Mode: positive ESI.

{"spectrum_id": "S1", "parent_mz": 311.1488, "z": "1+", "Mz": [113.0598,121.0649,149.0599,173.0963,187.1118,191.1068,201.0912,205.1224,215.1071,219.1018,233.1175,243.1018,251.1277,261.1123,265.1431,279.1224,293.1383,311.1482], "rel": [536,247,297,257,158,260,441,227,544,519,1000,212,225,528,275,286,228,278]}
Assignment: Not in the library, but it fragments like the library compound (COC(=O)C1=CC(O)C23OOC1CC2(C)CCC3C(C)C) offset by +13.9793 = +O -H2. Ion C16H23O6+, neutral C16H22O6. The formula is firmer than the structure. tR 6.4 min.
Peak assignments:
- 311.1482 C16H23O6+ (precursor)
- 293.1383 C16H21O5+ (loss of H2O)
- 279.1224 C15H19O5+ (loss of CH4O)
- 265.1431 C15H21O4+ (loss of CH2O2)
- 261.1123 C15H17O4+ (loss of CH6O2)
- 243.1018 C15H15O3+ (loss of CH8O3)
- 233.1175 C14H17O3+ (loss of C2H6O3)
- 219.1018 C13H15O3+ (loss of C3H8O3)
- 215.1071 C14H15O2+ (loss of C2H8O4)
- 205.1224 C13H17O2+
- 201.0912 C13H13O2+
- 191.1068 C12H15O2+
- 187.1118 C13H15O+
- 173.0963 C12H13O+
- 149.0599 C9H9O2+
- 121.0649 C8H9O+

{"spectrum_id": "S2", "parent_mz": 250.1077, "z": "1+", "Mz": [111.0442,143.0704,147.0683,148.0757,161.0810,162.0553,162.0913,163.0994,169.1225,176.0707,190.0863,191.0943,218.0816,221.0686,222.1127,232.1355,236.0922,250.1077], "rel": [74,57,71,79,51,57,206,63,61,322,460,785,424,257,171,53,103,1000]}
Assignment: The ion is C13H16NO4+. tR 6.4 min.
Peak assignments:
- 250.1077 C13H16NO4+ (precursor)
- 236.0922 C12H14NO4+ (loss of CH2)
- 222.1127 C12H16NO3+ (loss of CO)
- 221.0686 C11H11NO4+•
- 218.0816 C12H12NO3+ (loss of CH4O)
- 191.0943 C11H13NO2+•
- 190.0863 C11H12NO2+ (loss of C2H4O2)
- 176.0707 C10H10NO2+ (loss of C3H6O2)
- 162.0913 C10H12NO+ (loss of C3H4O3)
- 162.0553 C9H8NO2+ (loss of C4H8O2)
- 161.0810 C7H13O4+ (loss of C6H3N)
- 148.0757 C9H10NO+
- 143.0704 C7H11O3+
- 111.0442 C6H7O2+

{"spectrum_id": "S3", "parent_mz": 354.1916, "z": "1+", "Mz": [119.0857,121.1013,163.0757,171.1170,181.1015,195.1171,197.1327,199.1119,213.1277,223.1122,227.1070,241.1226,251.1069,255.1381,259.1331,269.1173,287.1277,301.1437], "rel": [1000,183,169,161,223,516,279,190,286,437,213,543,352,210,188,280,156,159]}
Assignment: Likely formula C18H24O6 ([M+NH4]+, ion C18H28NO6+). tR 6.4 min.
Peak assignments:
- 301.1437 C18H21O4+ (loss of 2 H2O + NH3)
- 287.1277 C17H19O4+ (loss of CH9NO2)
- 269.1173 C17H17O3+ (loss of CH11NO3)
- 259.1331 C16H19O3+ (loss of C2H9NO3)
- 255.1381 C17H19O2+ (loss of CH9NO4)
- 251.1069 C17H15O2+
- 241.1226 C16H17O2+
- 227.1070 C15H15O2+
- 223.1122 C16H15O+
- 213.1277 C15H17O+
- 197.1327 C15H17+
- 195.1171 C15H15+
- 181.1015 C14H13+
- 171.1170 C13H15+
- 163.0757 C10H11O2+
- 121.1013 C9H13+
- 119.0857 C9H11+

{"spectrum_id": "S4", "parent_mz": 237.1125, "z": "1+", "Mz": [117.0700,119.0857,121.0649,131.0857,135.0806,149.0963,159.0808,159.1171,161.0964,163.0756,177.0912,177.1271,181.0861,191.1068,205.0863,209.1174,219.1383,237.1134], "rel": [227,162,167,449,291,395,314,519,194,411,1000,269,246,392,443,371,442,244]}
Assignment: The ion is C13H17O4+. tR 6.4 min.
Peak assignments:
- 237.1134 C13H17O4+ (precursor)
- 209.1174 C12H17O3+ (loss of CO)
- 205.0863 C12H13O3+ (loss of CH4O)
- 191.1068 C12H15O2+ (loss of CH2O2)
- 181.0861 C10H13O3+ (loss of C3H4O)
- 177.0912 C11H13O2+ (loss of C2H4O2)
- 163.0756 C10H11O2+ (loss of C3H6O2)
- 161.0964 C11H13O+ (loss of C2H4O3)
- 159.1171 C12H15+ (loss of CH2O4)
- 159.0808 C11H11O+ (loss of C2H6O3)
- 149.0963 C10H13O+ (loss of C3H4O3)
- 135.0806 C9H11O+
- 121.0649 C8H9O+
- 119.0857 C9H11+
- 117.0700 C9H9+

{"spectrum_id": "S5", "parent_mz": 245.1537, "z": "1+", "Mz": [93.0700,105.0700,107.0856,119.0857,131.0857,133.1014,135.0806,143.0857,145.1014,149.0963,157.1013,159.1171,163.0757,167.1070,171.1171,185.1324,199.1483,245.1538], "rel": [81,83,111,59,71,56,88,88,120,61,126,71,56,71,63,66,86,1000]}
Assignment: The ion is C16H21O2+. tR 6.4 min.
Peak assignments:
- 245.1538 C16H21O2+ (precursor)
- 199.1483 C15H19+ (loss of CH2O2)
- 185.1324 C14H17+ (loss of C2H4O2)
- 171.1171 C13H15+ (loss of C3H6O2)
- 167.1070 C10H15O2+ (loss of C6H6)
- 163.0757 C10H11O2+ (loss of C6H10)
- 159.1171 C12H15+ (loss of C4H6O2)
- 157.1013 C12H13+ (loss of C4H8O2)
- 149.0963 C10H13O+ (loss of C6H8O)
- 143.0857 C11H11+
- 135.0806 C9H11O+
- 133.1014 C10H13+
- 119.0857 C9H11+
- 107.0856 C8H11+
- 105.0700 C8H9+
- 93.0700 C7H9+

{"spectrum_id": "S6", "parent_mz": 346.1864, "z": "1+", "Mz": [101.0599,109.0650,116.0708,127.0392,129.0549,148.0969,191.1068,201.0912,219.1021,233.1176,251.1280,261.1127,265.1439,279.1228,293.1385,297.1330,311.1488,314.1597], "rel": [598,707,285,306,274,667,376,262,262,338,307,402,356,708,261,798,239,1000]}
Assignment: The ion is C16H28NO7+. tR 6.5 min.
Peak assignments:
- 314.1597 C15H24NO6+ (loss of CH4O)
- 311.1488 C16H23O6+ (loss of H2O + NH3)
- 297.1330 C15H21O6+ (loss of CH7NO)
- 293.1385 C16H21O5+ (loss of 2 H2O + NH3)
- 279.1228 C15H19O5+ (loss of CH9NO2)
- 265.1439 C15H21O4+ (loss of CH7NO3)
- 261.1127 C15H17O4+ (loss of CH11NO3)
- 251.1280 C14H19O4+ (loss of C2H9NO3)
- 233.1176 C14H17O3+
- 219.1021 C13H15O3+
- 201.0912 C13H13O2+
- 129.0549 C6H9O3+
- 127.0392 C6H7O3+
- 109.0650 C7H9O+
- 101.0599 C5H9O2+

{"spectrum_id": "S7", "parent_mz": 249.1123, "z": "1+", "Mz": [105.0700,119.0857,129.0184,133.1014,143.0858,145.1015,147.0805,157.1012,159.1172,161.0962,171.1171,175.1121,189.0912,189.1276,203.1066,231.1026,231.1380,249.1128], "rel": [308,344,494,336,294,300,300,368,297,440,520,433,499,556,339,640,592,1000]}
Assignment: The ion is C14H17O4+. tR 6.5 min.
Peak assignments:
- 249.1128 C14H17O4+ (precursor)
- 231.1026 C14H15O3+ (loss of H2O)
- 203.1066 C13H15O2+ (loss of CH2O2)
- 189.0912 C12H13O2+ (loss of C2H4O2)
- 175.1121 C12H15O+ (loss of C2H2O3)
- 171.1171 C13H15+ (loss of CH2O4)
- 161.0962 C11H13O+ (loss of C3H4O3)
- 159.1172 C12H15+ (loss of C2H2O4)
- 157.1012 C12H13+ (loss of C2H4O4)
- 147.0805 C10H11O+
- 143.0858 C11H11+
- 133.1014 C10H13+
- 129.0184 C5H5O4+
- 119.0857 C9H11+
- 105.0700 C8H9+

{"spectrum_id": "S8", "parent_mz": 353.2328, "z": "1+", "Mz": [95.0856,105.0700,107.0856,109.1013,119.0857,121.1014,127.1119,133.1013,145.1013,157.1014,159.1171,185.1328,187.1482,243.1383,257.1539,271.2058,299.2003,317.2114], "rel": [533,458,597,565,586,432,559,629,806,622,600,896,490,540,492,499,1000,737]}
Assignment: The ion is C20H33O5+. tR 6.5 min.
Peak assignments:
- 317.2114 C20H29O3+ (loss of 2 H2O)
- 299.2003 C20H27O2+ (loss of 3 H2O)
- 271.2058 C19H27O+ (loss of CH6O4)
- 257.1539 C17H21O2+ (loss of C3H12O3)
- 187.1482 C14H19+
- 185.1328 C14H17+
- 159.1171 C12H15+
- 157.1014 C12H13+
- 133.1013 C10H13+
- 127.1119 C8H15O+
- 121.1014 C9H13+
- 119.0857 C9H11+
- 109.1013 C8H13+
- 107.0856 C8H11+
- 105.0700 C8H9+
- 95.0856 C7H11+

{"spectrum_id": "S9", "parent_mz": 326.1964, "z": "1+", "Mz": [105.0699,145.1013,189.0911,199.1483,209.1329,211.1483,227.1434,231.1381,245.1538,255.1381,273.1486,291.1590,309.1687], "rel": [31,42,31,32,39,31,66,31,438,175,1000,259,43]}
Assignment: Likely formula C17H24O5 ([M+NH4]+, ion C17H28NO5+). tR 6.5 min.
Peak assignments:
- 291.1590 C17H23O4+ (loss of H2O + NH3)
- 273.1486 C17H21O3+ (loss of 2 H2O + NH3)
- 255.1381 C17H19O2+ (loss of H9NO3)
- 245.1538 C16H21O2+ (loss of CH7NO3)
- 227.1434 C16H19O+ (loss of CH9NO4)

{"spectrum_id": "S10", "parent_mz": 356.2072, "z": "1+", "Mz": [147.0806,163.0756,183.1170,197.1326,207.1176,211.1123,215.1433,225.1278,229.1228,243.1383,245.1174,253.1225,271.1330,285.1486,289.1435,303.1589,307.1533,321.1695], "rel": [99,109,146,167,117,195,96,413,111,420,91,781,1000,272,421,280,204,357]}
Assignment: The ion is C18H30NO6+. tR 6.5 min.
Peak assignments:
- 321.1695 C18H25O5+ (loss of H2O + NH3)
- 307.1533 C17H23O5+ (loss of CH7NO)
- 303.1589 C18H23O4+ (loss of 2 H2O + NH3)
- 289.1435 C17H21O4+ (loss of CH9NO2)
- 285.1486 C18H21O3+ (loss of H9NO3)
- 271.1330 C17H19O3+ (loss of CH11NO3)
- 253.1225 C17H17O2+
- 245.1174 C15H17O3+
- 243.1383 C16H19O2+
- 229.1228 C15H17O2+
- 225.1278 C16H17O+
- 215.1433 C15H19O+
- 211.1123 C15H15O+
- 207.1176 C16H15+
- 197.1326 C15H17+
- 183.1170 C14H15+
- 163.0756 C10H11O2+
- 147.0806 C10H11O+

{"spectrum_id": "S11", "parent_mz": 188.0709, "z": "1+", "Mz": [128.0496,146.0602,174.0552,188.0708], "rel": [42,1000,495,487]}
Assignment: The ion is C11H10NO2+. tR 6.5 min.
Peak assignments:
- 188.0708 C11H10NO2+ (precursor)
- 174.0552 C10H8NO2+ (loss of CH2)
- 146.0602 C9H8NO+ (loss of C2H2O)
- 128.0496 C9H6N+ (loss of C2H4O2)

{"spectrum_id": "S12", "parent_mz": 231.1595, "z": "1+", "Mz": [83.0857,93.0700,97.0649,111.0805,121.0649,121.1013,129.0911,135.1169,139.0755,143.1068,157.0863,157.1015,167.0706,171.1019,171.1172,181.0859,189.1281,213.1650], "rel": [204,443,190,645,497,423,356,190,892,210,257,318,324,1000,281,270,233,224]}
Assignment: Likely formula C12H22O4 ([M+H]+, ion C12H23O4+). tR 6.5 min.
Peak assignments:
- 171.1019 C9H15O3+ (loss of C3H8O)
- 157.0863 C8H13O3+ (loss of C4H10O)
- 143.1068 C8H15O2+ (loss of C4H8O2)
- 135.1169 C10H15+ (loss of C2H8O4)
- 129.0911 C7H13O2+
- 121.1013 C9H13+
- 121.0649 C8H9O+
- 111.0805 C7H11O+
- 97.0649 C6H9O+
- 93.0700 C7H9+
- 83.0857 C6H11+

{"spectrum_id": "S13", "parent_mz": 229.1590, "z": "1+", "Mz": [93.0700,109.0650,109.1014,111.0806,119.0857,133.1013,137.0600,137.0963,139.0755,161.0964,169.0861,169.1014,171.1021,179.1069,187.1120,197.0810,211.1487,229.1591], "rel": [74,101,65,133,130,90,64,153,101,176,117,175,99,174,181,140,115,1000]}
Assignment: The ion is C16H21O+. tR 6.6 min.
Peak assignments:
- 229.1591 C16H21O+ (precursor)
- 211.1487 C16H19+ (loss of H2O)
- 187.1120 C13H15O+ (loss of C3H6)
- 169.1014 C13H13+ (loss of C3H8O)
- 161.0964 C11H13O+ (loss of C5H8)
- 137.0963 C9H13O+ (loss of C7H8)
- 133.1013 C10H13+ (loss of C6H8O)
- 119.0857 C9H11+
- 111.0806 C7H11O+
- 109.1014 C8H13+
- 109.0650 C7H9O+
- 93.0700 C7H9+

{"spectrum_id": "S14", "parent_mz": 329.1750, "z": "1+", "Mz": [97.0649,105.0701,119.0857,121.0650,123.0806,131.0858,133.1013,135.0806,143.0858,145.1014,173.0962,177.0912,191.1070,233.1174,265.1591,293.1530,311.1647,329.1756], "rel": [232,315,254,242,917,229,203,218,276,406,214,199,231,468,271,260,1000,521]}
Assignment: The ion is C20H25O4+. tR 6.7 min.
Peak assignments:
- 329.1756 C20H25O4+ (precursor)
- 311.1647 C20H23O3+ (loss of H2O)
- 293.1530 C20H21O2+ (loss of 2 H2O)
- 265.1591 C19H21O+ (loss of CH2O2 + H2O)
- 233.1174 C14H17O3+ (loss of C6H8O)
- 191.1070 C12H15O2+
- 177.0912 C11H13O2+
- 173.0962 C12H13O+
- 143.0858 C11H11+
- 135.0806 C9H11O+
- 133.1013 C10H13+
- 123.0806 C8H11O+
- 121.0650 C8H9O+
- 119.0857 C9H11+
- 105.0701 C8H9+
- 97.0649 C6H9O+

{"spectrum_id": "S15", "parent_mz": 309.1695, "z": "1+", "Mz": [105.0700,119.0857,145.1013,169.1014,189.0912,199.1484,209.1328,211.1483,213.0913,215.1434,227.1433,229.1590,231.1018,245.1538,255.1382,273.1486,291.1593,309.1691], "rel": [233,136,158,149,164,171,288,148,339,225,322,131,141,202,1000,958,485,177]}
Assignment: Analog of 5,8-Dihydroxy-3,5,8-trimethyl-4a,5,6,7,7a,8,9,9a-octahydroazuleno[6,5-b]furan-2(4H)-one (CC1=C2CC3C(CCC3(C)O)C(C)(O)CC2OC1=O); mass difference +42.0106, +C2H2O. So [M+H]+ of C17H24O5. The scaffold is a hypothesis. tR 6.7 min.
Peak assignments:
- 309.1691 C17H25O5+ (precursor)
- 291.1593 C17H23O4+ (loss of H2O)
- 273.1486 C17H21O3+ (loss of 2 H2O)
- 255.1382 C17H19O2+ (loss of 3 H2O)
- 245.1538 C16H21O2+ (loss of CH2O2 + H2O)
- 231.1018 C14H15O3+ (loss of C3H10O2)
- 229.1590 C16H21O+ (loss of CH4O4)
- 227.1433 C16H19O+ (loss of CH6O4)
- 213.0913 C14H13O2+ (loss of C3H12O3)
- 189.0912 C12H13O2+
- 119.0857 C9H11+
- 105.0700 C8H9+

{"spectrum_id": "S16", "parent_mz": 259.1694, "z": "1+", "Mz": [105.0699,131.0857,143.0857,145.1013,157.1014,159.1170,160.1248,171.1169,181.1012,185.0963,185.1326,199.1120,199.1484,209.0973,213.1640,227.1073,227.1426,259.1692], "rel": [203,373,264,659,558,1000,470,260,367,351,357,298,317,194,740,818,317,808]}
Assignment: The ion is C17H23O2+. tR 6.8 min.
Peak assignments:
- 259.1692 C17H23O2+ (precursor)
- 227.1426 C16H19O+ (loss of CH4O)
- 213.1640 C16H21+ (loss of CH2O2)
- 199.1484 C15H19+ (loss of C2H4O2)
- 199.1120 C14H15O+ (loss of C3H8O)
- 185.1326 C14H17+ (loss of C3H6O2)
- 185.0963 C13H13O+ (loss of C4H10O)
- 181.1012 C14H13+ (loss of C3H10O2)
- 171.1169 C13H15+ (loss of C4H8O2)
- 160.1248 C12H16+•
- 159.1170 C12H15+
- 157.1014 C12H13+
- 143.0857 C11H11+
- 105.0699 C8H9+

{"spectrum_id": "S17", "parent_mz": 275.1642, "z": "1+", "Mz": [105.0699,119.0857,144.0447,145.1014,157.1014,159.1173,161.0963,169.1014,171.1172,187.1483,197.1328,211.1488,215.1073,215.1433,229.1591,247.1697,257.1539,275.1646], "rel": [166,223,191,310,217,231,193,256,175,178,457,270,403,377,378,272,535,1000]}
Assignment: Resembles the [M+H]+ spectrum of Damsin (C=C1C(=O)OC2C1CCC(C)C1CCC(=O)C12C, m/z 249.1485); the precursor differs by +C2H2. Likely C17H22O3, observed as [M+H]+. Most simply C2H2 more (two carbons and a double bond), position undetermined. The scaffold is a hypothesis. tR 6.8 min.
Peak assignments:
- 275.1646 C17H23O3+ (precursor)
- 257.1539 C17H21O2+ (loss of H2O)
- 229.1591 C16H21O+ (loss of CH2O2)
- 215.1433 C15H19O+ (loss of C2H4O2)
- 215.1073 C14H15O2+ (loss of C3H8O)
- 211.1488 C16H19+ (loss of CH2O2 + H2O)
- 197.1328 C15H17+ (loss of C2H6O3)
- 187.1483 C14H19+ (loss of C3H4O3)
- 171.1172 C13H15+
- 169.1014 C13H13+
- 161.0963 C11H13O+
- 159.1173 C12H15+
- 157.1014 C12H13+
- 119.0857 C9H11+
- 105.0699 C8H9+

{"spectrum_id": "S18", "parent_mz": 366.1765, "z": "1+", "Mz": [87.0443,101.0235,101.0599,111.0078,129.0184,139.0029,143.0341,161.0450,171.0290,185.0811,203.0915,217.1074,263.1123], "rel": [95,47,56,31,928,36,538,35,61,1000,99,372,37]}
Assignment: Likely formula C15H24O9 ([M+NH4]+, ion C15H28NO9+). Class: Carboxylic acids and derivatives. tR 6.8 min.
Peak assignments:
- 217.1074 C10H17O5+
- 203.0915 C9H15O5+
- 185.0811 C9H13O4+
- 171.0290 C7H7O5+
- 143.0341 C6H7O4+
- 129.0184 C5H5O4+
- 101.0599 C5H9O2+
- 101.0235 C4H5O3+
- 87.0443 C4H7O2+

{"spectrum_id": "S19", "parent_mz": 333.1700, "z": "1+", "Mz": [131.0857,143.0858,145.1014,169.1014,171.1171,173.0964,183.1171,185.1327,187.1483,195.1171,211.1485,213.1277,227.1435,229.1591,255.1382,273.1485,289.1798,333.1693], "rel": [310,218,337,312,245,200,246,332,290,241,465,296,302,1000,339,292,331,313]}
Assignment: The ion is C19H25O5+. tR 6.8 min.
Peak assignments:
- 333.1693 C19H25O5+ (precursor)
- 289.1798 C18H25O3+ (loss of CO2)
- 273.1485 C17H21O3+ (loss of C2H4O2)
- 255.1382 C17H19O2+ (loss of C2H6O3)
- 229.1591 C16H21O+
- 227.1435 C16H19O+
- 213.1277 C15H17O+
- 211.1485 C16H19+
- 195.1171 C15H15+
- 187.1483 C14H19+
- 185.1327 C14H17+
- 183.1171 C14H15+
- 173.0964 C12H13O+
- 171.1171 C13H15+
- 169.1014 C13H13+
- 143.0858 C11H11+

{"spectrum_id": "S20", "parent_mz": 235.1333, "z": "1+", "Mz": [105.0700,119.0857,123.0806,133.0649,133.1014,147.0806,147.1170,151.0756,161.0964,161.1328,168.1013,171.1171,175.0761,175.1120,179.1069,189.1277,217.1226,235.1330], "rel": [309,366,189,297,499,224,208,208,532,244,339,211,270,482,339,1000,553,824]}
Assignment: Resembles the [M+H-2H2O]+ spectrum of artemisinin (CC1CCC2C(C)C(=O)OC3OC4(C)CCC1C32OO4, m/z 247.1329); the precursor differs by -C. That gives C14H19O3+. The scaffold is a hypothesis. tR 6.9 min.
Peak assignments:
- 235.1330 C14H19O3+ (precursor)
- 217.1226 C14H17O2+ (loss of H2O)
- 189.1277 C13H17O+ (loss of CH2O2)
- 179.1069 C11H15O2+ (loss of C3H4O)
- 175.1120 C12H15O+ (loss of C2H4O2)
- 171.1171 C13H15+ (loss of CH2O2 + H2O)
- 161.1328 C12H17+ (loss of C2H2O3)
- 161.0964 C11H13O+ (loss of C3H6O2)
- 151.0756 C9H11O2+ (loss of C5H8O)
- 147.1170 C11H15+ (loss of C3H4O3)
- 147.0806 C10H11O+ (loss of C4H8O2)
- 133.1014 C10H13+
- 133.0649 C9H9O+
- 123.0806 C8H11O+
- 119.0857 C9H11+
- 105.0700 C8H9+

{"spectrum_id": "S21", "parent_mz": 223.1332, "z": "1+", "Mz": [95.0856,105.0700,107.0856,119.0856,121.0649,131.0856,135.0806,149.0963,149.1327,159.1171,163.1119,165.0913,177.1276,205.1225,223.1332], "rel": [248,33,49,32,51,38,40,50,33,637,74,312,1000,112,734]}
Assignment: Likely formula C13H18O3 ([M+H]+, ion C13H19O3+). tR 6.9 min.
Peak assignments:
- 223.1332 C13H19O3+ (precursor)
- 205.1225 C13H17O2+ (loss of H2O)
- 177.1276 C12H17O+ (loss of CH2O2)
- 165.0913 C10H13O2+ (loss of C3H6O)
- 163.1119 C11H15O+ (loss of C2H4O2)
- 159.1171 C12H15+ (loss of CH2O2 + H2O)
- 149.0963 C10H13O+ (loss of C3H6O2)
- 121.0649 C8H9O+
- 107.0856 C8H11+
- 95.0856 C7H11+

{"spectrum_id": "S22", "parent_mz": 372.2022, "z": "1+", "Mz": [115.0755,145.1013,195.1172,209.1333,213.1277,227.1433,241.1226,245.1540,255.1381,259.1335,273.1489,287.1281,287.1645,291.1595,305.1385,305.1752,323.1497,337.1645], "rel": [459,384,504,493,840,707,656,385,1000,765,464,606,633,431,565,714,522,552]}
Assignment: The ion is C18H30NO7+. tR 7.0 min.
Peak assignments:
- 337.1645 C18H25O6+ (loss of H2O + NH3)
- 323.1497 C17H23O6+ (loss of CH7NO)
- 305.1385 C17H21O5+ (loss of CH9NO2)
- 291.1595 C17H23O4+ (loss of CH7NO3)
- 287.1281 C17H19O4+ (loss of CH11NO3)
- 273.1489 C17H21O3+ (loss of CH9NO4)
- 259.1335 C16H19O3+
- 255.1381 C17H19O2+
- 245.1540 C16H21O2+
- 241.1226 C16H17O2+
- 227.1433 C16H19O+
- 213.1277 C15H17O+
- 209.1333 C16H17+
- 195.1172 C15H15+
- 115.0755 C6H11O2+

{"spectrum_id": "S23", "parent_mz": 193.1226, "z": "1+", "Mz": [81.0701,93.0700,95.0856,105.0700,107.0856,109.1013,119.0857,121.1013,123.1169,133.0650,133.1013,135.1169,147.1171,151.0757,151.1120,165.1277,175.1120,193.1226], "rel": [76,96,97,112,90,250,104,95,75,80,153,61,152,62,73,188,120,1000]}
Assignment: The ion is C12H17O2+. tR 7.0 min.
Peak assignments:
- 193.1226 C12H17O2+ (precursor)
- 175.1120 C12H15O+ (loss of H2O)
- 165.1277 C11H17O+ (loss of CO)
- 151.1120 C10H15O+ (loss of C2H2O)
- 151.0757 C9H11O2+ (loss of C3H6)
- 147.1171 C11H15+ (loss of CH2O2)
- 135.1169 C10H15+ (loss of C2H2O2)
- 133.1013 C10H13+ (loss of C2H4O2)
- 133.0650 C9H9O+ (loss of C3H8O)
- 123.1169 C9H15+ (loss of C3H2O2)
- 121.1013 C9H13+ (loss of C3H4O2)
- 119.0857 C9H11+ (loss of C3H6O2)
- 109.1013 C8H13+ (loss of C4H4O2)
- 107.0856 C8H11+ (loss of C4H6O2)
- 105.0700 C8H9+ (loss of C4H8O2)
- 95.0856 C7H11+ (loss of C5H6O2)
- 93.0700 C7H9+
- 81.0701 C6H9+

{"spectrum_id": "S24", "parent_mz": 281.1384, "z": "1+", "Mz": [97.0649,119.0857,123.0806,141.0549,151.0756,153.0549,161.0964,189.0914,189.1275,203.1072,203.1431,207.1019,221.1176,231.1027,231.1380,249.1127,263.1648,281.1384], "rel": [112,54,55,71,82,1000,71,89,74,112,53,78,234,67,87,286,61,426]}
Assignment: Likely formula C15H20O5 ([M+H]+, ion C15H21O5+). tR 7.0 min.
Peak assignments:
- 281.1384 C15H21O5+ (precursor)
- 249.1127 C14H17O4+ (loss of CH4O)
- 231.1027 C14H15O3+ (loss of CH6O2)
- 221.1176 C13H17O3+ (loss of C2H4O2)
- 207.1019 C12H15O3+ (loss of C3H6O2)
- 203.1431 C14H19O+ (loss of CH2O4)
- 203.1072 C13H15O2+ (loss of C2H6O3)
- 189.1275 C13H17O+ (loss of C2H4O4)
- 189.0914 C12H13O2+ (loss of C3H8O3)
- 161.0964 C11H13O+
- 153.0549 C8H9O3+
- 151.0756 C9H11O2+
- 141.0549 C7H9O3+
- 123.0806 C8H11O+
- 119.0857 C9H11+
- 97.0649 C6H9O+

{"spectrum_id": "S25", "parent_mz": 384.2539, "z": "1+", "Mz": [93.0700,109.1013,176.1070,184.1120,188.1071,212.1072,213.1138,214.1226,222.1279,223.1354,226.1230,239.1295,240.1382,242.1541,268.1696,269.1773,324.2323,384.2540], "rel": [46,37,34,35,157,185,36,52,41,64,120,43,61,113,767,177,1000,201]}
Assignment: The ion is C24H34NO3+. tR 7.1 min.
Peak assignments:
- 384.2540 C24H34NO3+ (precursor)
- 324.2323 C22H30NO+ (loss of C2H4O2)
- 269.1773 C18H23NO+•
- 268.1696 C18H22NO+
- 242.1541 C16H20NO+
- 240.1382 C16H18NO+
- 226.1230 C15H16NO+
- 222.1279 C16H16N+
- 214.1226 C14H16NO+
- 212.1072 C14H14NO+
- 188.1071 C12H14NO+
- 93.0700 C7H9+

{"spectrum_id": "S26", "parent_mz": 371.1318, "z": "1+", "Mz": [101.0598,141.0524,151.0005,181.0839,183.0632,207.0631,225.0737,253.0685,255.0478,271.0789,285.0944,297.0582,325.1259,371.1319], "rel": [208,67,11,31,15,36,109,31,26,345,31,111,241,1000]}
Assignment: Likely formula C15H24O9 ([M+Na]+, ion C15H24NaO9+). Class: Carboxylic acids and derivatives. tR 7.1 min.
Peak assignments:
- 371.1319 C15H24NaO9+ (precursor)
- 325.1259 C14H22NaO7+ (loss of CH2O2)
- 297.0582 C11H14NaO8+ (loss of C4H10O)
- 285.0944 C11H18NaO7+ (loss of C4H6O2)
- 271.0789 C10H16NaO7+
- 255.0478 C9H12NaO7+
- 253.0685 C10H14NaO6+
- 225.0737 C9H14NaO5+
- 207.0631 C9H12NaO4+
- 183.0632 C7H12NaO4+
- 181.0839 C8H14NaO3+
- 141.0524 C5H10NaO3+
- 101.0598 C5H9O2+

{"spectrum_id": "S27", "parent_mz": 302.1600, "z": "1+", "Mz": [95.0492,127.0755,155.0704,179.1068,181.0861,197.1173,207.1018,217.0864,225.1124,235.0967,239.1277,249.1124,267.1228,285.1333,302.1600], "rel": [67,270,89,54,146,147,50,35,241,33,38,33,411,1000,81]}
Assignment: Likely formula C14H20O6 ([M+NH4]+, ion C14H24NO6+). tR 7.1 min.
Peak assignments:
- 302.1600 C14H24NO6+ (precursor)
- 285.1333 C14H21O6+ (loss of NH3)
- 267.1228 C14H19O5+ (loss of H2O + NH3)
- 225.1124 C12H17O4+ (loss of C2H7NO2)
- 207.1018 C12H15O3+ (loss of C2H9NO3)
- 197.1173 C11H17O3+
- 181.0861 C10H13O3+
- 179.1068 C11H15O2+
- 155.0704 C8H11O3+
- 127.0755 C7H11O2+
- 95.0492 C6H7O+

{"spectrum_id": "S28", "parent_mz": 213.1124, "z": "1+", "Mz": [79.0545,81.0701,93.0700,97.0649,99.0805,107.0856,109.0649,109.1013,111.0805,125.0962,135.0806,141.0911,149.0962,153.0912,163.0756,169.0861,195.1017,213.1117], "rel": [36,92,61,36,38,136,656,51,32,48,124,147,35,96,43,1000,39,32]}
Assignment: The ion is C11H17O4+. tR 7.1 min.
Peak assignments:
- 213.1117 C11H17O4+ (precursor)
- 169.0861 C9H13O3+ (loss of C2H4O)
- 163.0756 C10H11O2+ (loss of CH6O2)
- 153.0912 C9H13O2+ (loss of C2H4O2)
- 141.0911 C8H13O2+ (loss of C3H4O2)
- 135.0806 C9H11O+ (loss of C2H6O3)
- 125.0962 C8H13O+ (loss of C3H4O3)
- 109.1013 C8H13+
- 109.0649 C7H9O+
- 107.0856 C8H11+
- 93.0700 C7H9+
- 81.0701 C6H9+

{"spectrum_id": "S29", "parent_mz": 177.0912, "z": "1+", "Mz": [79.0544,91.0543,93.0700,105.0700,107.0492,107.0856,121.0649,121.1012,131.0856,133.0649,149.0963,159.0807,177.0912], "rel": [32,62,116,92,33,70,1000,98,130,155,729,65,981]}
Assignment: The ion is C11H13O2+. tR 7.1 min.
Peak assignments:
- 177.0912 C11H13O2+ (precursor)
- 159.0807 C11H11O+ (loss of H2O)
- 149.0963 C10H13O+ (loss of CO)
- 133.0649 C9H9O+ (loss of C2H4O)
- 121.1012 C9H13+ (loss of C2O2)
- 121.0649 C8H9O+ (loss of C3H4O)
- 107.0856 C8H11+ (loss of C3H2O2)
- 105.0700 C8H9+ (loss of C3H4O2)
- 93.0700 C7H9+ (loss of C4H4O2)
- 91.0543 C7H7+ (loss of C4H6O2)

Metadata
Source given for the study: environmental samples
Instrument: Q Exactive
Sample: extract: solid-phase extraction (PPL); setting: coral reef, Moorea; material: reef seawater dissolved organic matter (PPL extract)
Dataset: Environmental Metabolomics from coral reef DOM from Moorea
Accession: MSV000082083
